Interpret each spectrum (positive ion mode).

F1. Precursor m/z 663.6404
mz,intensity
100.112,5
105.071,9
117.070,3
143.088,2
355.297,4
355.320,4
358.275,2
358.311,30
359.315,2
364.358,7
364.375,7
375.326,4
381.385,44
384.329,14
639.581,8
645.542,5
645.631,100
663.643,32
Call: Ion formula probably C42H83N2O3+. Class: Fatty Acyls. It comes off at 10.1 min.
Fragment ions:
- 663.643 = C42H83N2O3+ (precursor)
- 645.631 = C42H81N2O2+
- 381.385 = C24H49N2O+
- 364.358 = C24H46NO+
- 358.311 = C24H40NO+
- 105.071 = C8H9+
- 100.112 = C6H14N+

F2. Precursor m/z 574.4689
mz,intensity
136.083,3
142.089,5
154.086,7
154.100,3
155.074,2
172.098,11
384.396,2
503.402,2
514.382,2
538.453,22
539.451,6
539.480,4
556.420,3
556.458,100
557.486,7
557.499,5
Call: C32H64NO7+; most likely C32H63NO7 as [M+H]+. No structure assigned. It comes off at 10.1 min.
Fragment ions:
- 556.458 = C32H62NO6+
- 538.453 = C32H60NO5+
- 172.098 = C8H14NO3+
- 154.086 = C8H12NO2+

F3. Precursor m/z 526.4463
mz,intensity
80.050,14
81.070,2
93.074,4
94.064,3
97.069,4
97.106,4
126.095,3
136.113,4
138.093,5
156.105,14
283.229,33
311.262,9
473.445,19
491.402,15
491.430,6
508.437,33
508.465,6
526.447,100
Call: Ion formula probably C31H60NO5+. It comes off at 10.1 min.
Fragment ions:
- 526.447 = C31H60NO5+ (precursor)
- 508.437 = C31H58NO4+
- 283.229 = C17H31O3+
- 136.113 = C9H14N+
- 94.064 = C6H8N+
- 81.070 = C6H9+
- 80.050 = C5H6N+

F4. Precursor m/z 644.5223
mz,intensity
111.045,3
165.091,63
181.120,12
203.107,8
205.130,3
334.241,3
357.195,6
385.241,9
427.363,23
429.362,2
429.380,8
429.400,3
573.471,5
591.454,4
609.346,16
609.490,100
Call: The ion is C40H70NO5+. Class: Prenol lipids. It comes off at 10.3 min.
Fragment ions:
- 609.490 = C40H65O4+
- 573.471 = C40H61O2+
- 203.107 = C13H15O2+
- 165.091 = C10H13O2+

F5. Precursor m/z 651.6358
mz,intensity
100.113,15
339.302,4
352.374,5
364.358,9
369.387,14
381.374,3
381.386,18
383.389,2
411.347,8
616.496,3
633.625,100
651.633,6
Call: C41H83N2O3+; most likely C41H82N2O3 as [M+H]+. No structure assigned. Class: Fatty Acyls. It comes off at 10.3 min.
Fragment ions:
- 651.633 = C41H83N2O3+ (precursor)
- 633.625 = C41H81N2O2+
- 381.386 = C24H49N2O+
- 369.387 = C23H49N2O+
- 364.358 = C24H46NO+
- 339.302 = C20H39N2O2+
- 100.113 = C6H14N+

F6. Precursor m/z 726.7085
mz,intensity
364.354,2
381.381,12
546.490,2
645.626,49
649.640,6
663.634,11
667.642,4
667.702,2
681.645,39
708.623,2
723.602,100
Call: Unknown. It comes off at 10.6 min.

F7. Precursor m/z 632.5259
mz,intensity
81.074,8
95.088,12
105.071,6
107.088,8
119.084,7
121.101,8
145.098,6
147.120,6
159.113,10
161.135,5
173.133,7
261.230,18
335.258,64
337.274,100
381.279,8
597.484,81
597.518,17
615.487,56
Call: The ion is C39H70NO5+. Class: Glycerolipids. It comes off at 10.7 min.
Fragment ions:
- 597.484 = C39H65O4+
- 337.274 = C21H37O3+
- 335.258 = C21H35O3+
- 173.133 = C13H17+
- 121.101 = C9H13+
- 105.071 = C8H9+

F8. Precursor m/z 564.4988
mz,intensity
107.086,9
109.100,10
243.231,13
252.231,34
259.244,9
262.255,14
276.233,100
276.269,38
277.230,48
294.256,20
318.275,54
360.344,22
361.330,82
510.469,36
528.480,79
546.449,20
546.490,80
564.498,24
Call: Ion formula probably C35H66NO4+. It comes off at 10.7 min.
Fragment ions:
- 564.498 = C35H66NO4+ (precursor)
- 546.490 = C35H64NO3+
- 528.480 = C35H62NO2+
- 510.469 = C35H60NO+
- 361.330 = C21H45O4+
- 276.269 = C19H34N+
- 276.233 = C18H30NO+
- 262.255 = C18H32N+
- 259.244 = C19H31+
- 252.231 = C16H30NO+
- 243.231 = C15H31O2+
- 107.086 = C8H11+

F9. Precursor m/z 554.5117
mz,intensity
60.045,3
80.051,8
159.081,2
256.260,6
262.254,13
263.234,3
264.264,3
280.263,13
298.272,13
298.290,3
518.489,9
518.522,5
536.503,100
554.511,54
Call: The ion is C34H68NO4+. Class: Sphingolipids. It comes off at 10.7 min.
Fragment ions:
- 554.511 = C34H68NO4+ (precursor)
- 536.503 = C34H66NO3+
- 298.272 = C18H36NO2+
- 280.263 = C18H34NO+
- 262.254 = C18H32N+
- 80.051 = C5H6N+

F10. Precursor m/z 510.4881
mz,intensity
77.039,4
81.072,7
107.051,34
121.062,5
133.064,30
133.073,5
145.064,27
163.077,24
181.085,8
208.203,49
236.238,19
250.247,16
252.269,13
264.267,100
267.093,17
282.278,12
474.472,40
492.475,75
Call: Lipid: Cer 18:1;O2/14:0 (C32H63NO3, [M+H]+). It comes off at 10.8 min.
Fragment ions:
- 492.475 = C32H62NO2+
- 474.472 = C32H60NO+
- 282.278 = C18H36NO+
- 264.267 = C18H34N+
- 252.269 = C17H34N+
- 236.238 = C16H30N+
- 107.051 = C7H7O+

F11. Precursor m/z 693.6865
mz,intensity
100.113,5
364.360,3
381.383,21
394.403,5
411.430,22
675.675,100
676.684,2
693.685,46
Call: Ion formula probably C44H89N2O3+. It comes off at 10.9 min.
Fragment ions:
- 693.685 = C44H89N2O3+ (precursor)
- 675.675 = C44H87N2O2+
- 411.430 = C26H55N2O+
- 394.403 = C26H52NO+
- 381.383 = C24H49N2O+
- 100.113 = C6H14N+

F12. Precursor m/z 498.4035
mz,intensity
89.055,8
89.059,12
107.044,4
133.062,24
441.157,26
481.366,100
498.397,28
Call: Unassigned. It comes off at 11.0 min.

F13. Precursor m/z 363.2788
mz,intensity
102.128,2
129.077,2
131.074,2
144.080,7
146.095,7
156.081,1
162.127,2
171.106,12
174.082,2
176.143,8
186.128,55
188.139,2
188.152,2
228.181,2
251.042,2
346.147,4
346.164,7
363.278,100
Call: C25H35N2+; most likely C25H34N2 as [M+H]+. No structure assigned. It comes off at 11.1 min.
Fragment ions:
- 363.278 = C25H35N2+ (precursor)
- 186.128 = C13H16N+
- 176.143 = C12H18N+
- 146.095 = C10H12N+
- 144.080 = C10H10N+
Structure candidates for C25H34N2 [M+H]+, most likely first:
- Bis(2,6-diisopropylphenyl)carbodiimide, CC(C)c1cccc(C(C)C)c1N=C=Nc1c(C(C)C)cccc1C(C)C 19%
- not listed 81%

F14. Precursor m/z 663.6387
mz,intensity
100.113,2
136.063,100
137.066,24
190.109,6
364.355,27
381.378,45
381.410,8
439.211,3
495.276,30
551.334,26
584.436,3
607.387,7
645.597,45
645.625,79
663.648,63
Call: The ion is C42H83N2O3+. This ion alone may not settle the call. It comes off at 11.1 min.
Fragment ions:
- 663.648 = C42H83N2O3+ (precursor)
- 645.625 = C42H81N2O2+
- 381.410 = C26H53O+
- 364.355 = C24H46NO+

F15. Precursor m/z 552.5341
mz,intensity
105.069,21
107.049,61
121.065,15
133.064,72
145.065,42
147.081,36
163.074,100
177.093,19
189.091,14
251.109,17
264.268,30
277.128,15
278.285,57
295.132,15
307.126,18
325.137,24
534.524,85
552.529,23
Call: Lipid: Cer 35:1;O2 (C35H69NO3, [M+H]+). Sum composition; the individual chains are not resolved. It comes off at 11.4 min.
Fragment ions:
- 534.524 = C35H68NO2+
- 278.285 = C19H36N+
- 264.268 = C18H34N+
- 147.081 = C10H11O+
- 133.064 = C9H9O+
- 121.065 = C8H9O+
- 107.049 = C7H7O+
- 105.069 = C8H9+

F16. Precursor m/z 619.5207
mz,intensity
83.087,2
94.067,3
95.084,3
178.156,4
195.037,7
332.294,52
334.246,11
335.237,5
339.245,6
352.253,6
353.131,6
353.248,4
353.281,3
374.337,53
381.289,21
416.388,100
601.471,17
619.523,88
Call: C41H67N2O2+; most likely C41H66N2O2 as [M+H]+. No structure assigned. Class: Benzene and substituted derivatives. It comes off at 11.6 min.
Fragment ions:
- 619.523 = C41H67N2O2+ (precursor)
- 416.388 = C28H50NO+
- 381.289 = C25H37N2O+
- 339.245 = C22H31N2O+
- 335.237 = C24H31O+
- 332.294 = C22H38NO+
Structure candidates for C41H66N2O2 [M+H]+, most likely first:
- CCCCCCCCCCCCCCCC(=O)N(C(=O)Nc1c(C(C)C)cccc1C(C)C)c1c(C(C)C)cccc1C(C)C (in silico) 16%
- not listed 84%

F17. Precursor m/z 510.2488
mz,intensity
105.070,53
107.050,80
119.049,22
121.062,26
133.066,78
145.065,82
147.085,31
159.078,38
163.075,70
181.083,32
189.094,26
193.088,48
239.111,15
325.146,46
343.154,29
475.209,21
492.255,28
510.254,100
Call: The ion is C29H36NO7+. Class: Benzene and substituted derivatives. It comes off at 11.9 min.
Fragment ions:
- 510.254 = C29H36NO7+ (precursor)
- 475.209 = C29H31O6+
- 343.154 = C20H23O5+
- 325.146 = C20H21O4+
- 239.111 = C9H19O7+
- 163.075 = C10H11O2+
- 145.065 = C10H9O+
- 133.066 = C9H9O+
- 119.049 = C8H7O+
- 107.050 = C7H7O+
- 105.070 = C8H9+

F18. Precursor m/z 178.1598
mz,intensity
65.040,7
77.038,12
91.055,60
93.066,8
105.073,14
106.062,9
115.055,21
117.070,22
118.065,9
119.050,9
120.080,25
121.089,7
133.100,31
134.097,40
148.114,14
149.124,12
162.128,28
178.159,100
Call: C12H20N+; most likely C12H19N as [M+H]+. No structure assigned. It comes off at 12.2 min.
Fragment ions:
- 162.128 = C11H16N+
- 134.097 = C9H12N+
- 133.100 = C10H13+
- 120.080 = C8H10N+
- 91.055 = C7H7+
- 77.038 = C6H5+
- 65.040 = C5H5+

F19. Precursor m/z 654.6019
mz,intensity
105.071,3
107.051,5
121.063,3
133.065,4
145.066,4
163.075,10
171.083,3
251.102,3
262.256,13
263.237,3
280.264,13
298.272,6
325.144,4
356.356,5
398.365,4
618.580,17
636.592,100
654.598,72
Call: C40H80NO5+; most likely C40H79NO5 as [M+H]+. No structure assigned. Class: Sphingolipids. It comes off at 12.3 min.
Fragment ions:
- 654.598 = C40H80NO5+ (precursor)
- 636.592 = C40H78NO4+
- 618.580 = C40H76NO3+
- 356.356 = C22H46NO2+
- 280.264 = C18H34NO+
- 163.075 = C10H11O2+
- 133.065 = C9H9O+
- 107.051 = C7H7O+

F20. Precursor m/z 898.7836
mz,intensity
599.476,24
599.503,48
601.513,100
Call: The ion is C57H104NO6+. Class: Glycerolipids. It comes off at 12.6 min.
Fragment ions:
- 599.503 = C39H67O4+

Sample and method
Source given for the study: unidentified soil organisms
Acquired on: TripleTOF 5600
Method: positive mode, TripleTOF 5600
Material: soil
Data set: Nitrogen deposition soil samples
